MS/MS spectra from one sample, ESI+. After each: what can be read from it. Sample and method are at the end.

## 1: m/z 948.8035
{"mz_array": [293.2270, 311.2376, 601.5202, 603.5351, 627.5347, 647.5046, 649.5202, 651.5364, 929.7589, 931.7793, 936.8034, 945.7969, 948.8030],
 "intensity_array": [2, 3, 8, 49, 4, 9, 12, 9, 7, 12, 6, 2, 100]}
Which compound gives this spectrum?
triacylglycerol; TG 58:8; C61H102O6; [M+NH4]+. Retention time: 10.3 min.
Fragment ions: 311.2376 C22H31O+ | 601.5202 C39H69O4+ | 603.5351 C39H71O4+ | 627.5347 C41H71O4+ | 647.5046 C43H67O4+ | 649.5202 C43H69O4+ | 651.5364 C43H71O4+ | 931.7793 C61H103O6+ (NH3 lost) | 948.8030 precursor

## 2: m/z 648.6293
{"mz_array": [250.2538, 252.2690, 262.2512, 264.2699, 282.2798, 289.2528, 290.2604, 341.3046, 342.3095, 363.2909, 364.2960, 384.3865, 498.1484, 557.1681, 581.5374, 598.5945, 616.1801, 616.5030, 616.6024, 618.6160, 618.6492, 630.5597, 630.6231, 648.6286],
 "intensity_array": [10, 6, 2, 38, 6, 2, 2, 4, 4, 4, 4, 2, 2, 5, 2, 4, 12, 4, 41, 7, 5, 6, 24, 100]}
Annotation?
Fragments are those of a ceramide. Mass fits Cer 18:1;O2/24:1, C42H81NO3, as [M+H]+. Retention time: 8.2 min.
Fragment ions: 250.2538 C17H32N+ | 252.2690 C17H34N+ | 264.2699 C18H34N+ | 282.2798 C18H36NO+ | 289.2528 C20H33O+ | 341.3046 C21H41O3+ | 598.5945 C41H76NO+ (CH6O2 lost) | 616.6024 C41H78NO2+ (CH4O lost) | 618.6160 C41H80NO2+ (CH2O lost) | 648.6286 precursor

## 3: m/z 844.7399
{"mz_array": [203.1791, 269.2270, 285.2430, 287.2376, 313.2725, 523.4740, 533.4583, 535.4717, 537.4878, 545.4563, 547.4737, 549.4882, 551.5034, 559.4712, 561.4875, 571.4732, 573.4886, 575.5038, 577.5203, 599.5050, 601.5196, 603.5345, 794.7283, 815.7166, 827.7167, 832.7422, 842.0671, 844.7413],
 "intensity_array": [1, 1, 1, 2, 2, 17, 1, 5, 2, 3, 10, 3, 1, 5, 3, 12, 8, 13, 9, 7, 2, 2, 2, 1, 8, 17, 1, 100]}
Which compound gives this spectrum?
The ion is C53H98NO6+. Likely class: Glycerolipids. (p = 0.99). Retention time: 10.0 min.
Fragment ions: 203.1791 C15H23+ | 269.2270 C20H29+ | 285.2430 C17H33O3+ | 287.2376 C20H31O+ | 313.2725 C19H37O3+ | 523.4740 C33H63O4+ | 533.4583 C34H61O4+ | 535.4717 C34H63O4+ | 537.4878 C34H65O4+ | 545.4563 C35H61O4+ | 547.4737 C35H63O4+ | 549.4882 C35H65O4+ | 551.5034 C35H67O4+ | 559.4712 C36H63O4+ | 561.4875 C36H65O4+ | 571.4732 C37H63O4+ | 573.4886 C37H65O4+ | 575.5038 C37H67O4+ | 577.5203 C37H69O4+ | 599.5050 C39H67O4+ | 601.5196 C39H69O4+ | 603.5345 C39H71O4+ | 815.7166 C52H95O6+ (CH3N lost) | 827.7167 C53H95O6+ (NH3 lost) | 844.7413 precursor

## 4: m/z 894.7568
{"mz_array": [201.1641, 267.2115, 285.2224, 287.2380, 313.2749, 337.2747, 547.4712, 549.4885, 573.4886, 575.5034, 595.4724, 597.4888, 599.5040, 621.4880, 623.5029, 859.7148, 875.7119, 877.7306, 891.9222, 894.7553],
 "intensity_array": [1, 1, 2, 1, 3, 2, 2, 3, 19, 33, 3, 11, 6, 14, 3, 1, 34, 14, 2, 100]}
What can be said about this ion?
Level 3: TG 54:7 | C57H96O6 | [M+NH4]+. Only the total of carbons and double bonds is known. Retention time: 10.0 min.
Fragment ions: 267.2115 C20H27+ | 285.2224 C20H29O+ | 287.2380 C20H31O+ | 313.2749 C19H37O3+ | 337.2747 C21H37O3+ | 547.4712 C35H63O4+ | 549.4885 C35H65O4+ | 573.4886 C37H65O4+ | 575.5034 C37H67O4+ | 595.4724 C39H63O4+ | 597.4888 C39H65O4+ | 599.5040 C39H67O4+ | 621.4880 C41H65O4+ | 623.5029 C41H67O4+ | 859.7148 C57H95O5+ (H2O + NH3 lost) | 877.7306 C57H97O6+ (NH3 lost) | 894.7553 precursor

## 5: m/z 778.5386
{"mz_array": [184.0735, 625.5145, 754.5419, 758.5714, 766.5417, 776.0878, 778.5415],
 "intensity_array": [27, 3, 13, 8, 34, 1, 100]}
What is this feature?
Fragments are those of a phosphatidylcholine. Mass fits PC 36:6, C44H76NO8P, as [M+H]+. Retention time: 5.5 min.
Fragment ions: 184.0735 C5H15NO4P+ | 778.5415 precursor

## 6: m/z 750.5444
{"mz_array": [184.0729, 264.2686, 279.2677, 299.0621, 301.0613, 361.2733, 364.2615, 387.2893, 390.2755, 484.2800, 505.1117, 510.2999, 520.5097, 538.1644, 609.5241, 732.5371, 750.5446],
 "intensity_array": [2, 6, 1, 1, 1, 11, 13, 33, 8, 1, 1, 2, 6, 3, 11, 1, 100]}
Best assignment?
The ion is C43H77NO7P+. Likely class: Glycerophospholipids. (p = 1.00). Retention time: 6.9 min.
Fragment ions: 184.0729 C5H15NO4P+ | 264.2686 C18H34N+ | 301.0613 C16H14O4P+ | 361.2733 C23H37O3+ | 364.2615 C18H39NO4P+ | 387.2893 C25H39O3+ | 390.2755 C20H41NO4P+ | 510.2999 C27H45NO6P+ | 520.5097 C34H66NO2+ | 609.5241 C41H69O3+ (C2H8NO4P lost) | 750.5446 precursor

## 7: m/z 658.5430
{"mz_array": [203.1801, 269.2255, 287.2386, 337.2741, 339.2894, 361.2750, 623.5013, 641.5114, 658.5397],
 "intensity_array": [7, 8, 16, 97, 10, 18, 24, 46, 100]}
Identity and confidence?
Head-group and chain ions give diacylglycerol: DG 18:2_20:4, C41H68O5, [M+NH4]+. Retention time: 7.2 min.
Fragment ions: 203.1801 C15H23+ | 269.2255 C20H29+ | 337.2741 C21H37O3+ | 339.2894 C21H39O3+ | 361.2750 C23H37O3+ | 623.5013 C41H67O4+ (H2O + NH3 lost) | 641.5114 C41H69O5+ (NH3 lost) | 658.5397 precursor

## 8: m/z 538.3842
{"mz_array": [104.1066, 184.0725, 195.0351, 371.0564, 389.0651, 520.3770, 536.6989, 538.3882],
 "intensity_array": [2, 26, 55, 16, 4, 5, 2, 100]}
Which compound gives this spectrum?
LPC 19:0, C27H56NO7P, [M+H]+; lysophosphatidylcholine by its class-specific fragments. The spectrum gives chain length, not branching or attachment site. Retention time: 2.7 min.
Fragment ions: 184.0725 C5H15NO4P+ | 520.3770 C27H55NO6P+ (H2O lost) | 538.3882 precursor

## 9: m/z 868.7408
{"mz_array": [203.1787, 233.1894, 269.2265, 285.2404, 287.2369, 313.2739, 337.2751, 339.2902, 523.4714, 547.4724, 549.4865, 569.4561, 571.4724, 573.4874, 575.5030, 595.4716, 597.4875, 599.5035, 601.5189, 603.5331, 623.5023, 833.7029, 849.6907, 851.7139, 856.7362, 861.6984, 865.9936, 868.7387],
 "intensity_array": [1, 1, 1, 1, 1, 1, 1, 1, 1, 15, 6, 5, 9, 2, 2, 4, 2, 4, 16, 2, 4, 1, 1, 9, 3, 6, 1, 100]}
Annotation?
[M+NH4]+ of TG 52:6, C55H94O6 (rule-based lipid annotation). Retention time: 9.9 min.
Fragment ions: 203.1787 C15H23+ | 269.2265 C20H29+ | 287.2369 C20H31O+ | 313.2739 C19H37O3+ | 337.2751 C21H37O3+ | 523.4714 C33H63O4+ | 547.4724 C35H63O4+ | 549.4865 C35H65O4+ | 569.4561 C37H61O4+ | 571.4724 C37H63O4+ | 573.4874 C37H65O4+ | 575.5030 C37H67O4+ | 595.4716 C39H63O4+ | 597.4875 C39H65O4+ | 599.5035 C39H67O4+ | 601.5189 C39H69O4+ | 603.5331 C39H71O4+ | 623.5023 C41H67O4+ | 833.7029 C55H93O5+ (H2O + NH3 lost) | 851.7139 C55H95O6+ (NH3 lost) | 868.7387 precursor

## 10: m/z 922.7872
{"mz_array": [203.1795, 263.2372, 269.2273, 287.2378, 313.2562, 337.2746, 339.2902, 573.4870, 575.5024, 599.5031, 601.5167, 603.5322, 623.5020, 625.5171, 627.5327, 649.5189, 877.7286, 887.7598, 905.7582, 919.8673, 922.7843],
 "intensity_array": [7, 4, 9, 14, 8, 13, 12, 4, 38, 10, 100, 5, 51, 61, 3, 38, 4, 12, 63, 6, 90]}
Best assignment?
Level 3: TG 56:7 | C59H100O6 | [M+NH4]+. Retention time: 10.1 min.
Fragment ions: 203.1795 C15H23+ | 269.2273 C20H29+ | 287.2378 C20H31O+ | 337.2746 C21H37O3+ | 339.2902 C21H39O3+ | 575.5024 C37H67O4+ | 599.5031 C39H67O4+ | 601.5167 C39H69O4+ | 603.5322 C39H71O4+ | 623.5020 C41H67O4+ | 625.5171 C41H69O4+ | 649.5189 C43H69O4+ | 877.7286 C57H97O6+ (C2H7N lost) | 905.7582 C59H101O6+ (NH3 lost) | 922.7843 precursor

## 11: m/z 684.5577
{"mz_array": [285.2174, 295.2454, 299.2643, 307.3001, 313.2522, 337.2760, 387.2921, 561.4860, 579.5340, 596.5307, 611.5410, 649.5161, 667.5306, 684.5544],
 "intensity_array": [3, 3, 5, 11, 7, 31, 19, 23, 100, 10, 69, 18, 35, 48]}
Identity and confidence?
The ion is C43H74NO5+. Likely class: Glycerolipids. (p = 0.95). Retention time: 7.3 min.
Fragment ions: 307.3001 C21H39O+ | 313.2522 C22H33O+ | 337.2760 C24H35N+• | 561.4860 C36H65O4+ (C7H9NO lost) | 579.5340 C37H71O4+ (C6H3NO lost) | 611.5410 C41H71O3+ (C2H3NO2 lost) | 649.5161 C43H69O4+ (H2O + NH3 lost) | 667.5306 C43H71O5+ (NH3 lost) | 684.5544 precursor

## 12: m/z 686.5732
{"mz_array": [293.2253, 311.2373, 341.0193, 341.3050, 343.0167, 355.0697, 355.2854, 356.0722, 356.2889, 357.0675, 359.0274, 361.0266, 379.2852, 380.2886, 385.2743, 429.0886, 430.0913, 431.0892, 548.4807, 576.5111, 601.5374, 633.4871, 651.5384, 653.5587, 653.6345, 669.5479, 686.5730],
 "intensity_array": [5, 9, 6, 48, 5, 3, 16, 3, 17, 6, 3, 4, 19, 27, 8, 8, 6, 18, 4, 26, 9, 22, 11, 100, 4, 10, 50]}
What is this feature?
Head-group and chain ions give diacylglycerol: DG 18:0_22:6, C43H72O5, [M+NH4]+. Double-bond positions are not determined. Retention time: 8.0 min.
Fragment ions: 293.2253 C22H29+ | 311.2373 C22H31O+ | 341.3050 C21H41O3+ | 355.2854 C21H39O4+ | 379.2852 C23H39O4+ | 385.2743 C25H37O3+ | 651.5384 C43H71O4+ (H2O + NH3 lost) | 669.5479 C43H73O5+ (NH3 lost) | 686.5730 precursor

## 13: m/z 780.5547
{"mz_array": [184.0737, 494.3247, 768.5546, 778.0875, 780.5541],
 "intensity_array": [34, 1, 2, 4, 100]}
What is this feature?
[M+H]+ of PC 36:5, C44H78NO8P (rule-based lipid annotation). Only the total of carbons and double bonds is known. Retention time: 5.7 min.
Fragment ions: 184.0737 C5H15NO4P+ | 780.5541 precursor

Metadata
Source: Rattus norvegicus
Preparation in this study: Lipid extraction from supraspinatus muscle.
Time: 0 days after surgery
Material: supraspinatus muscle
Setting: right shoulder
Health: rotator cuff tear
Project: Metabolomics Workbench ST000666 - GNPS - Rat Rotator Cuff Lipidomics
